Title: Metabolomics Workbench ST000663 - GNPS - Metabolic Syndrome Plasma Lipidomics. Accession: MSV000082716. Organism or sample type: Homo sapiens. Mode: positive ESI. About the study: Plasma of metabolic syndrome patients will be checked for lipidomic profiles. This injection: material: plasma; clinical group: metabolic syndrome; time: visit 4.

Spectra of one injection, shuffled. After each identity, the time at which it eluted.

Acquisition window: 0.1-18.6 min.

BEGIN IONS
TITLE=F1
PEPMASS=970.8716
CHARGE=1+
263.233 10
359.329 7
599.474 9
599.502 22 C39H67O4+
601.510 137 C38H67NO4+•
603.531 28
605.536 9
657.573 36 C42H75NO4+•
659.614 13
671.589 204 C43H77NO4+•
673.608 209
845.560 7
905.630 7
905.668 7
935.656 15
953.838 77
967.747 19
970.868 999
END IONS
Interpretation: Precursor ion composition C62H116NO6+; no structure assigned. Eluted at 11.0 min.

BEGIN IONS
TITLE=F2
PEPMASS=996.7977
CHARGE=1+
88.114 9
116.144 6 C7H18N+
295.241 7 C22H31+
311.240 7
339.290 8 C21H39O3+
430.376 13
575.492 7
623.485 20 C44H63O2+
649.517 102 C43H69O4+
651.531 141
675.521 10
675.561 12
697.516 19 C47H69O4+
723.537 14 C49H71O4+
846.751 14
979.729 15
979.777 30 C65H103O6+ loss of NH3
996.793 999 C65H106NO6+ (precursor)
END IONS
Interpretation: Level 3: TG 62:12 | C65H102O6 | [M+NH4]+. Eluted at 10.2 min.

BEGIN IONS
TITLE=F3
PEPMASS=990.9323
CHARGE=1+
577.519 128 C37H69O4+
605.548 173 C39H73O4+
633.582 20 C41H77O4+
661.615 21 C43H81O4+
689.642 178 C45H85O4+
691.658 244 C45H87O4+
717.673 142 C47H89O4+
990.940 999 C63H124NO6+ (precursor)
END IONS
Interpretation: Best ion formula, uncertain: C63H124NO6+. Eluted at 11.9 min.

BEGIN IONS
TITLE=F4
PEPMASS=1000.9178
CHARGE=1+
575.496 23
577.503 7
601.519 109 C39H69O4+
603.515 13
603.532 25 C39H71O4+
604.541 9
677.652 12
699.620 19
701.642 214 C46H85O4+
703.656 118 C46H87O4+
727.671 26
729.678 17 C48H89O4+
919.588 18
965.873 7
983.927 7
1000.921 999 C64H122NO6+ (precursor)
END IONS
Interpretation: [M+NH4]+ of TG 61:3, C64H118O6 (rule-based lipid annotation). Only the total of carbons and double bonds is known. Eluted at 11.6 min.

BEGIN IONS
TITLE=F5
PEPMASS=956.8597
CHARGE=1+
573.486 6
599.500 64
601.513 67
603.532 27 C39H71O4+
605.542 45 C38H71NO4+•
627.530 12
629.546 30
631.560 17
633.575 26
655.561 71
657.578 128
659.589 186 C42H77NO4+•
661.603 11
683.595 18 C45H79O4+
921.819 13
939.828 90
956.858 999 C61H114NO6+ (precursor)
END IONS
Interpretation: The ion is best explained as C61H114NO6+. Eluted at 11.0 min.

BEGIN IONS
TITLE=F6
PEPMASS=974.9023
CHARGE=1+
263.240 8
561.490 7 C36H65O4+
575.501 95 C37H67O4+
577.514 27
579.525 7
589.516 19
603.536 55 C39H71O4+
649.593 7
673.606 50 C43H79NO4+•
674.622 9
675.625 126 C44H83O4+
677.639 111
687.608 10
701.638 110
703.661 28 C46H87O4+
957.910 11
971.786 7
974.905 999 C62H120NO6+ (precursor)
END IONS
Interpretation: The ion is C62H120NO6+. Class: Glycerolipids. Estimated probability 1.00. Eluted at 11.6 min.

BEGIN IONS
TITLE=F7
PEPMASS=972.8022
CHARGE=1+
116.143 12 C7H18N+
203.177 5
311.235 6
313.249 6
339.288 18 C21H39O3+
623.500 37
625.517 123 C41H69O4+
627.531 127
649.515 32
651.531 74
653.548 13 C43H73O4+
673.518 24 C45H69O4+
699.532 39 C47H71O4+
955.772 62 C63H103O6+ loss of NH3
972.796 999 C63H106NO6+ (precursor)
END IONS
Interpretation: triacylglycerol; TG 60:10; C63H102O6; [M+NH4]+. Eluted at 10.3 min.

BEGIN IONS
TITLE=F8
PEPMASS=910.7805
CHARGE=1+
269.228 15 C20H29+
563.499 106
565.518 78 C36H69O4+
577.515 33
589.516 175 C38H69O4+
591.532 83 C38H71O4+
611.502 42 C40H67O4+
613.518 34 C40H69O4+
614.623 13 C42H80NO+
623.498 63
625.519 23 C41H69O4+
630.620 18 C42H80NO2+
637.513 37
651.529 15
892.840 25
893.749 51
893.785 16
910.781 999 C58H104NO6+ (precursor)
END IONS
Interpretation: The ion is C58H104NO6+. Estimated probability 0.99. Eluted at 10.4 min.

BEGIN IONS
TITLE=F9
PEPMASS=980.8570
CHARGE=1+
269.222 14
291.233 32 C19H31O2+
599.500 27
623.501 32 C41H67O4+
625.533 23
627.531 14
633.578 54
655.490 31 C41H67O6+
659.594 170
661.617 25
679.554 31 C44H73NO4+•
681.576 31
683.597 33 C45H79O4+
685.591 15
963.723 158
963.791 19
963.836 68 C63H111O6+ loss of NH3
980.853 999
END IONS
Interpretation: triacylglycerol; TG 60:6; C63H110O6; [M+NH4]+. Only the total of carbons and double bonds is known. Eluted at 10.9 min.

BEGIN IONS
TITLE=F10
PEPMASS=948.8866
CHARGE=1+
369.348 52
369.367 13
549.487 48 C35H65O4+
551.506 14 C35H67O4+
563.523 14
577.520 82 C37H69O4+
603.525 16
627.548 13
647.513 19
647.586 43 C41H77NO4+•
649.600 248
651.604 141
663.635 13
675.624 168
677.616 24
677.640 47
689.648 19 C45H85O4+
948.884 999
END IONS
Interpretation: Formula only (level 4): ion C60H118NO6+; adduct uncertain. Eluted at 11.5 min.

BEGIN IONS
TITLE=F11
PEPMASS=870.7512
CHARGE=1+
549.486 22 C35H65O4+
571.472 29 C37H63O4+
573.485 181 C37H65O4+
575.498 73
597.476 30 C38H63NO4+•
597.495 42
599.502 112 C39H67O4+
601.532 20
783.544 31
783.584 17
812.611 12
853.721 66
870.748 999 C55H100NO6+ (precursor)
END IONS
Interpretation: The ion is best explained as C55H100NO6+. Eluted at 12.7 min.

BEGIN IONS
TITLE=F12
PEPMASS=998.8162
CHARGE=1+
116.142 65
117.147 29
269.232 42
293.231 24
367.331 38
575.505 31 C37H67O4+
576.497 41 C36H66NO4+
651.533 213 C43H71O4+
653.542 228 C42H71NO4+•
697.533 68 C43H71NO6+•
848.770 100
850.796 25
853.740 42 C59H97O3+ loss of C6H11NO3
981.698 71
981.744 27
981.776 40
981.811 40 C65H107NO5+•
998.821 999 C65H108NO6+ (precursor)
END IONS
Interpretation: The ion is C65H108NO6+. Estimated probability 0.91. Eluted at 10.4 min.

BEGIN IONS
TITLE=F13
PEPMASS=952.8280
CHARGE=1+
313.252 14 C22H33O+
315.266 10
339.287 12
341.301 9
577.514 29
603.530 95
605.546 87
625.514 18
627.531 7
629.545 14
631.560 51
651.529 109
653.546 177
655.561 30
679.560 28
917.791 12
935.797 160
952.825 999 C61H110NO6+ (precursor)
END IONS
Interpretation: Formula only (level 4): ion C61H110NO6+; adduct uncertain. Eluted at 10.6 min.

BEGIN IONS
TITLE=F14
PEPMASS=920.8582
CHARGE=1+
549.489 71 C35H65O4+
563.502 19 C36H67O4+
575.507 44
577.519 133 C37H69O4+
591.526 35 C37H69NO4+•
605.549 65 C39H73O4+
607.575 20
619.562 76
621.583 151 C40H77O4+
647.602 172 C42H79O4+
649.609 87
675.612 21
677.655 27
843.711 114
843.741 33
860.580 32
903.842 36 C58H111O6+ loss of NH3
920.860 999 C58H114NO6+ (precursor)
END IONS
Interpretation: The ion is C58H114NO6+. Estimated probability 1.00. Eluted at 11.2 min.

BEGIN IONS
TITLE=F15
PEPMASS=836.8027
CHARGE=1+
184.074 54
537.524 521 C35H69O3+
551.496 86
563.533 999
565.545 33
577.511 170
591.563 64
819.761 43
819.784 114
836.795 396
END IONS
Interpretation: TG O-50:1, C53H102O5, [M+NH4]+ (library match). Eluted at 11.0 min.
